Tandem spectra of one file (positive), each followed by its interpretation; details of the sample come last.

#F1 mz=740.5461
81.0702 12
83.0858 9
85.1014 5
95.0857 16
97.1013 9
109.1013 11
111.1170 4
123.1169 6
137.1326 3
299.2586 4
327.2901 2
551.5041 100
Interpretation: Level 3: PG 32:0 | C38H75O10P | [M+NH4]+. Elutes at 322 s.
Fragment ions: 81.0702 C6H9+; 83.0858 C6H11+; 85.1014 C6H13+; 95.0857 C7H11+; 97.1013 C7H13+; 109.1013 C8H13+; 123.1169 C9H15+; 299.2586 C18H35O3+; 551.5041 C35H67O4+ (loss of C3H12NO6P)

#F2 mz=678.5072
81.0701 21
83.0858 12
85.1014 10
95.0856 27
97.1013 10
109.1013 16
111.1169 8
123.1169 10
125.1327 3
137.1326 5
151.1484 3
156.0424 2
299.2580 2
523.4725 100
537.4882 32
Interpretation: [M+H]+ of PE 31:0, C36H72NO8P (rule-based lipid annotation). Elutes at 322 s.
Fragment ions: 81.0701 C6H9+; 83.0858 C6H11+; 85.1014 C6H13+; 95.0856 C7H11+; 97.1013 C7H13+; 109.1013 C8H13+; 111.1169 C8H15+; 123.1169 C9H15+; 137.1326 C10H17+; 523.4725 C33H63O4+ (loss of C3H10NO4P); 537.4882 C34H65O4+ (loss of C2H8NO4P)

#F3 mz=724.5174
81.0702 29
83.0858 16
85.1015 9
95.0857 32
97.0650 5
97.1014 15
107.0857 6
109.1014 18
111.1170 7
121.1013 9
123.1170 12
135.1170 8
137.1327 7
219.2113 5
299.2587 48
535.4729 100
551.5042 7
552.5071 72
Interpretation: Ion C37H75NO10P+, likely [M+NH4]+ of C37H71O10P; structure open. Class: Glycerophospholipids. Confidence 0.97. Elutes at 323 s.
Fragment ions: 81.0702 C6H9+; 83.0858 C6H11+; 85.1015 C6H13+; 95.0857 C7H11+; 97.0650 C6H9O+; 97.1014 C7H13+; 107.0857 C8H11+; 109.1014 C8H13+; 111.1170 C8H15+; 121.1013 C9H13+; 123.1170 C9H15+; 135.1170 C10H15+; 137.1327 C10H17+; 219.2113 C16H27+; 299.2587 C18H35O3+; 535.4729 C34H63O4+ (loss of C3H12NO6P); 551.5042 C35H67O4+ (loss of C2H8NO6P)

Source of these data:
Source: Bacillus subtilis
Acquired on: Q Exactive
Study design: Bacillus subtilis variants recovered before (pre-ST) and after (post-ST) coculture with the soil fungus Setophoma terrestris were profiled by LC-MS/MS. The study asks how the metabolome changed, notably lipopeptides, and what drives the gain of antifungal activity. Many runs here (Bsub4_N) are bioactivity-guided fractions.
Data set: Bacillus-Fungus interaction IV
Accession: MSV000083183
